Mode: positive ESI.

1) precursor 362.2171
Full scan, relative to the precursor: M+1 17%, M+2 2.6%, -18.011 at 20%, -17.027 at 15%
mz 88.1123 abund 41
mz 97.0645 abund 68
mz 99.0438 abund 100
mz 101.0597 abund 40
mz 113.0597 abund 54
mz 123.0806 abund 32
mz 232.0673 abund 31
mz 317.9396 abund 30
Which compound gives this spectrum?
Composition C17H32NO7+; not identified further. (p = 0.97). Observed at 31 s. Collision energy 30.

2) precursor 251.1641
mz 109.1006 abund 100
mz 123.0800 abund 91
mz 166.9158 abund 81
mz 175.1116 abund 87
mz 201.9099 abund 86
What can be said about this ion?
Composition C15H23O3+; not identified further. (p = 0.97). Observed at 26 s. Collision energy 30.
Possible structures for C15H22O3 [M+H]+ (probability): 3-formyl-7,11-dimethyldodeca-2,6,10-trienoic acid, CC(C)=CCCC(C)=CCCC(C=O)=CC(=O)O (0.15) | Irlactin E, CC1C2CC(C(C=O)=C3CC(C)(C)CC31)C(O)O2 (0.09) | something else (0.76)

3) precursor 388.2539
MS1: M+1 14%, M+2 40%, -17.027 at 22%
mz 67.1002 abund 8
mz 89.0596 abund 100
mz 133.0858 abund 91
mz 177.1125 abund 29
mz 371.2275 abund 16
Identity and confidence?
Best structure, with high confidence: Octaethylene glycol, OCCOCCOCCOCCOCCOCCOCCOCCO (C16H34O9, [M+NH4]+). Class: Organooxygen compounds. (p = 0.92). Observed at 46 s. Collision energy 30.
Possible structures for C16H34O9 [M+NH4]+ (probability): Octaethylene glycol, OCCOCCOCCOCCOCCOCCOCCOCCO (0.92) | something else (0.08)

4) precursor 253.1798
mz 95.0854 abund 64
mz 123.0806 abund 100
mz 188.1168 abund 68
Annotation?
Composition C15H25O3+; not identified further. (p = 0.99). Observed at 38 s. Collision energy 30.
Possible structures for C15H24O3 [M+H]+ (probability): Illudosin, CC(C=O)=C1C(O)CC1(C)C1CC(C)(C)CC1O (0.13) | something else (0.87)

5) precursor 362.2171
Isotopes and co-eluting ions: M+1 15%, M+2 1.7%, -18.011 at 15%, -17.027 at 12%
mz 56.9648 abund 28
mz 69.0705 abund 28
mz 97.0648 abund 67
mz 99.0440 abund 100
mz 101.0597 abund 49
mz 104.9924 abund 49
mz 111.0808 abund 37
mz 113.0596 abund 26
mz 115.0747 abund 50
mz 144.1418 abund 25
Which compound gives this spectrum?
Composition C17H32NO7+; not identified further. (p = 0.97). Observed at 25 s. Collision energy 30.
Possible structures for C17H28O7 [M+NH4]+ (probability): [6-oxo-6-(2-prop-2-enoyloxyethoxy)hexyl] 6-hydroxyhexanoate, C=CC(=O)OCCOC(=O)CCCCCOC(=O)CCCCCO (0.11) | C=CC(=O)OCCCOC(C1COC(C)(C)O1)C1COC(C)(C)O1 (0.04) | something else (0.85)

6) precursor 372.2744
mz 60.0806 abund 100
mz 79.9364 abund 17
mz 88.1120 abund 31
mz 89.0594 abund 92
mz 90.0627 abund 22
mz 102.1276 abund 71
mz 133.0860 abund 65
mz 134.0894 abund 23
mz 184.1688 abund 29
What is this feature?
Composition C20H38NO5+; not identified further. (p = 0.93). Observed at 40 s. Collision energy 30.

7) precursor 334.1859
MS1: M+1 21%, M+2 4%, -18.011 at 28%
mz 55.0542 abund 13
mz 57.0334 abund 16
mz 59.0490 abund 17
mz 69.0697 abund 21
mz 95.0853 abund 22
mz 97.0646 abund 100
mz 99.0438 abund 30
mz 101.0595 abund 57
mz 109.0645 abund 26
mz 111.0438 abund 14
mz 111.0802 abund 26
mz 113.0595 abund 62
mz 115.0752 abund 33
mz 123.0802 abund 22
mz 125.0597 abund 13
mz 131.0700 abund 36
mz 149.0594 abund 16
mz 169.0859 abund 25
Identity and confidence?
Ion C15H28NO7+, likely [M+NH4]+ of C15H24O7; structure open. (p = 0.90). Observed at 27 s. Collision energy 30.

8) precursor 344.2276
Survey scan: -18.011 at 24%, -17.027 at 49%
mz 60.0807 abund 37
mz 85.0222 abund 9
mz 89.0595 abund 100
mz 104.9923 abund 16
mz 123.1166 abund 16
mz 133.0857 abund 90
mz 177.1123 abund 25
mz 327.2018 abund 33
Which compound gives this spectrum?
Composition C14H34NO8+; not identified further. Class: Organooxygen compounds. (p = 1.00). Observed at 46 s. Collision energy 30.

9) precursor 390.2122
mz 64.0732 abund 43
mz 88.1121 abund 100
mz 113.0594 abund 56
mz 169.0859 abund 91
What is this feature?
Composition C18H32NO8+; not identified further. (p = 0.92). Observed at 37 s. Collision energy 30.

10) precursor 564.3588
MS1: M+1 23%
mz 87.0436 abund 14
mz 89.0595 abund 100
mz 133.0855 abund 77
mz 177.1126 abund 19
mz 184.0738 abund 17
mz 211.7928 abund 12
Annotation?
Best structure, with high confidence: dodecaethylene glycol, OCCOCCOCCOCCOCCOCCOCCOCCOCCOCCOCCOCCO (C24H50O13, [M+NH4]+). (p = 0.96). Observed at 44 s. Collision energy 30.
Possible structures for C24H50O13 [M+NH4]+ (probability): dodecaethylene glycol, OCCOCCOCCOCCOCCOCCOCCOCCOCCOCCOCCOCCO (0.96) | something else (0.04)

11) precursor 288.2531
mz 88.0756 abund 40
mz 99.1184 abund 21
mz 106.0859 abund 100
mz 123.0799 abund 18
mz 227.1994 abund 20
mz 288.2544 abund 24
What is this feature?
[M+H]+ of C16H33NO3: Lauryl diethanolamide, CCCCCCCCCCCC(=O)N(CCO)CCO, or an isomer much like it. Class: Fatty Acyls. (p = 0.97). Observed at 31 s. Collision energy 30.
Possible structures for C16H33NO3 [M+H]+ (probability): Lauryl diethanolamide, CCCCCCCCCCCC(=O)N(CCO)CCO (0.16) | something else (0.84)

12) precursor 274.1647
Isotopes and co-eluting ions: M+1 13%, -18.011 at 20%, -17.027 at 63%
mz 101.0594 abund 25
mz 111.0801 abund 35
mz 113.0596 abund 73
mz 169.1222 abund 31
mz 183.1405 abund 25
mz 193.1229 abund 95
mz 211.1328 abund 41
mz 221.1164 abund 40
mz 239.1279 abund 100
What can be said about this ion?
Ion C13H24NO5+, likely [M+NH4]+ of C13H20O5; structure open. (p = 0.95). Observed at 33 s. Collision energy 30.
Possible structures for C13H20O5 [M+NH4]+ (probability): CC1CC(C)(C2OC(=O)C(C)C(O)C2C)OC1=O (0.20) | CC(=O)C1(C)CC2(O)CC(C)(C(C)=O)OC2(C)O1 (0.08) | something else (0.72)

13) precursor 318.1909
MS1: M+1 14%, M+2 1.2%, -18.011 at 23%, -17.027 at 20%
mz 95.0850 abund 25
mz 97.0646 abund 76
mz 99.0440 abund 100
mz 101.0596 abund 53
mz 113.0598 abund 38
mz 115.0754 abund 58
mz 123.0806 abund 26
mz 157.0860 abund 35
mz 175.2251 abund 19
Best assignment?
Best ion formula, uncertain: C15H28NO6+. (p = 0.87). Observed at 25 s. Collision energy 30.

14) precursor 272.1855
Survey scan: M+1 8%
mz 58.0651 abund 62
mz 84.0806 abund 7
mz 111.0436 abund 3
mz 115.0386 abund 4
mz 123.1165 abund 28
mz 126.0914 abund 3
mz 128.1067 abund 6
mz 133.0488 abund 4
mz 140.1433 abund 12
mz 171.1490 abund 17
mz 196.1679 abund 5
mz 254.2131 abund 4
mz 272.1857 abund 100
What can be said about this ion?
Ion C14H26NO4+, likely [M+H]+ of C14H25NO4; structure open. Class: Fatty Acyls. (p = 0.94). Observed at 48 s. Collision energy 30.
Possible structures for C14H25NO4 [M+H]+ (probability): COC(=O)CCC(=O)OC1CC(C)(C)NC(C)(C)C1 (0.25) | CC1(C)CC(OC(=O)CCCC(=O)O)CC(C)(C)N1 (0.23) | CC(CC(=O)OC1CC(C)(C)NC(C)(C)C1)C(=O)O (0.04) | something else (0.48)

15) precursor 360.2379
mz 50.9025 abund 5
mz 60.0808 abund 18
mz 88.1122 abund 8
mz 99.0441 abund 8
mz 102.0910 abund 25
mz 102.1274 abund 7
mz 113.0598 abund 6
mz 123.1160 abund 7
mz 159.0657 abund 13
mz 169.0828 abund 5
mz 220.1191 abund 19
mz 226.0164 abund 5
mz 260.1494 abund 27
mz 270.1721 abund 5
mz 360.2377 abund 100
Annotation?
Composition C18H34NO6+; not identified further. (p = 0.98). Observed at 40 s. Collision energy 30.

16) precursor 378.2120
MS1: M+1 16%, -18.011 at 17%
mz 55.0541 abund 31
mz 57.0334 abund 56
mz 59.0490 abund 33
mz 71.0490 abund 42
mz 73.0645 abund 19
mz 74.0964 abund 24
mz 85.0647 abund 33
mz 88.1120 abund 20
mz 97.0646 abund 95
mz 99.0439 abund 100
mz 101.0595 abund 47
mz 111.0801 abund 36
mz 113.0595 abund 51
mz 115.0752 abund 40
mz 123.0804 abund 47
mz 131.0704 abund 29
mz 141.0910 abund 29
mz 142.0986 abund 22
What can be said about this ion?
Best ion formula, uncertain: C17H32NO8+. (p = 0.60). Observed at 31 s. Collision energy 30.

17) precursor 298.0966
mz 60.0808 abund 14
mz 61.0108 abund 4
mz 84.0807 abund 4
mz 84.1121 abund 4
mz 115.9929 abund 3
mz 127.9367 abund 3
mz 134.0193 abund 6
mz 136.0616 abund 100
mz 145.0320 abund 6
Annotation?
Best structure, with high confidence: 5'-methylthioadenosine, CSCC1OC(n2cnc3c(N)ncnc32)C(O)C1O (C11H15N5O3S, [M+H]+). (p = 0.92). Observed at 44 s. Collision energy 30.
Possible structures for C11H15N5O3S [M+H]+ (probability): 5'-methylthioadenosine, CSCC1OC(n2cnc3c(N)ncnc32)C(O)C1O (0.92) | something else (0.08)

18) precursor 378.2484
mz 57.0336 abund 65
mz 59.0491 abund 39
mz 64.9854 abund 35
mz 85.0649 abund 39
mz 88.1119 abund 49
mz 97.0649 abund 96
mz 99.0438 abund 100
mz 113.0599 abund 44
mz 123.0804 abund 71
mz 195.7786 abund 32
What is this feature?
Composition C18H36NO7+; not identified further. (p = 0.98). Observed at 25 s. Collision energy 30.

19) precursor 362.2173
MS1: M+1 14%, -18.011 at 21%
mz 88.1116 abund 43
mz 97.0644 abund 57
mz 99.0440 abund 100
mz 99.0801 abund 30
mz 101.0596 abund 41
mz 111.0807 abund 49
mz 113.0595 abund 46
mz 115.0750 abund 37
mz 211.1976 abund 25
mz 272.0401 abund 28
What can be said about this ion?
Composition C17H32NO7+; not identified further. (p = 0.97). Observed at 38 s. Collision energy 30.

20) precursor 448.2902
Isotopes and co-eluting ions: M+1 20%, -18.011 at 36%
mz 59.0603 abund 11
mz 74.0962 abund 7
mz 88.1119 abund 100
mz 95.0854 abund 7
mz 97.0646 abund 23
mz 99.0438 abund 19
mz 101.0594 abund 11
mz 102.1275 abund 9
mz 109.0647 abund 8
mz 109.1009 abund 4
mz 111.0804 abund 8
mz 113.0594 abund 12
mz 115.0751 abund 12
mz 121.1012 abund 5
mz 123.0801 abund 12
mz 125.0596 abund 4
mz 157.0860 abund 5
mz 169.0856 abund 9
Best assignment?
Best ion formula, uncertain: C22H42NO8+. (p = 0.51). Observed at 34 s. Collision energy 30.

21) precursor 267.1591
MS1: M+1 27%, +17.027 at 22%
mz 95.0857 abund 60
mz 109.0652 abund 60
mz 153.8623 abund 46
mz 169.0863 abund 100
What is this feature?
Composition C15H23O4+; not identified further. (p = 0.99). Observed at 35 s. Collision energy 30.
Possible structures for C15H22O4 [M+H]+ (probability): Sambucinol, CC1=CC23OC4C(O)CC(C)(C4(CO)O2)C3(C)CC1 (0.21) | something else (0.79)

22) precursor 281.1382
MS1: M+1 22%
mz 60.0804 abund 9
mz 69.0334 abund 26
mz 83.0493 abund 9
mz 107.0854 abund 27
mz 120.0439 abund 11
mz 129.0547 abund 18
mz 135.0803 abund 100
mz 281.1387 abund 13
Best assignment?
Composition C15H21O5+; not identified further. (p = 1.00). Observed at 41 s. Collision energy 30.
Possible structures for C15H22O6 [M+H-H2O]+ (probability): Cc1ccc(C2OC(CO)C(O)C(C(O)CO)O2)cc1C (0.27) | Cc1ccc(C2OCC(O)C(C(O)C(O)CO)O2)cc1C (0.09) | Cc1ccc(C2OCC(O)C(C(O)C(O)CO)O2)c(C)c1 (0.07) | something else (0.57)

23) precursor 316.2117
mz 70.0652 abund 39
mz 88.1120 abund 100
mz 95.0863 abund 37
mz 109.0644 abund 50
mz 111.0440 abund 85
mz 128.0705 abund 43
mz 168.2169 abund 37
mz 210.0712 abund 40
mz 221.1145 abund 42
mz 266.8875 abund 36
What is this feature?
Composition C16H30NO5+; not identified further. (p = 0.96). Observed at 38 s. Collision energy 30.
Possible structures for C16H26O5 [M+NH4]+ (probability): Artemether, COC1OC2OC3(C)CCC4C(C)CCC(C1C)C24OO3 (0.30) | something else (0.70)

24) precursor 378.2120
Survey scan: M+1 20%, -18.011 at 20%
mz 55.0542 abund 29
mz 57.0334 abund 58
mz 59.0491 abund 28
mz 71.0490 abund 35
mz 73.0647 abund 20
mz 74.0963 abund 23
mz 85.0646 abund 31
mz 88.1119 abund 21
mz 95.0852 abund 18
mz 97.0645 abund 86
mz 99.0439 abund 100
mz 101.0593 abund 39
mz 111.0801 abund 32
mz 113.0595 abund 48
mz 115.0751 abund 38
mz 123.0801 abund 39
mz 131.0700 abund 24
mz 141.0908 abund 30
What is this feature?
Composition C17H32NO8+; not identified further. (p = 0.91). Observed at 25 s. Collision energy 30.

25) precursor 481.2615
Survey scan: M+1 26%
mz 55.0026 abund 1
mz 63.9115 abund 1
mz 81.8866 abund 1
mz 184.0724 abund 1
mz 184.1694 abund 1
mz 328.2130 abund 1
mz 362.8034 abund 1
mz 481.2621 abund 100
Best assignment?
No confident match or formula. Observed at 43 s. Collision energy 30.

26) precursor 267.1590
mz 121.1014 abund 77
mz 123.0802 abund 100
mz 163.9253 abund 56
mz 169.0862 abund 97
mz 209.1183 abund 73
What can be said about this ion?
Composition C15H23O4+; not identified further. (p = 0.94). Observed at 29 s. Collision energy 30.

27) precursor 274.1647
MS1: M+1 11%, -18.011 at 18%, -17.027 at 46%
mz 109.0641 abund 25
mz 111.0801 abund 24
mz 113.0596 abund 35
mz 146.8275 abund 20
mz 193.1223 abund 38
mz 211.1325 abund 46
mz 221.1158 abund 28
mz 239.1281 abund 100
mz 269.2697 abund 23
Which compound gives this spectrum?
Ion C13H24NO5+, likely [M+NH4]+ of C13H20O5; structure open. (p = 0.96). Observed at 27 s. Collision energy 30.

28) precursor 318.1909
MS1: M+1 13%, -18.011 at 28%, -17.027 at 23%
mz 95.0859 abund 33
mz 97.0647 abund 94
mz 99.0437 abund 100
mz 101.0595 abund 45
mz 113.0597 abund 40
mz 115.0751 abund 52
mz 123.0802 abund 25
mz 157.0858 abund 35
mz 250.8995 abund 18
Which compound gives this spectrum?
Best ion formula, uncertain: C15H28NO6+. (p = 0.87). Observed at 32 s. Collision energy 30.

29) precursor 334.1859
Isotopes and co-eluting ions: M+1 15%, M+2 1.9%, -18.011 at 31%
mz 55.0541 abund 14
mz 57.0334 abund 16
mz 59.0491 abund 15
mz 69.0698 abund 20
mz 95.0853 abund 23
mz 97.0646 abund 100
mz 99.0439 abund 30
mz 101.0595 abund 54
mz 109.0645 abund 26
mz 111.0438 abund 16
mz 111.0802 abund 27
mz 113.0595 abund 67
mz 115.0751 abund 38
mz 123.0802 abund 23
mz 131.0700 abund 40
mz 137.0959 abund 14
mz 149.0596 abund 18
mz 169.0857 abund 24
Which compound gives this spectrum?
Composition C15H28NO7+; not identified further. (p = 0.98). Observed at 33 s. Collision energy 30.

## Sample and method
Source: Caenorhabditis elegans
Instrument: Thermo Orbitrap ID-X Tribrid
Run details: time: day 1 adult; material: whole worms (day 1 adults); genotype: osm-8(dr170) ptr-23(dr180) double mutant; medium: NGM plates with OP50, 51 mM NaCl; method: positive mode lipidomics, C18; chromatography: Reversed phase; Thermo Accucore Vanquish C18+ UHPLC (100 x 2.1mm, 1.5um)
Study: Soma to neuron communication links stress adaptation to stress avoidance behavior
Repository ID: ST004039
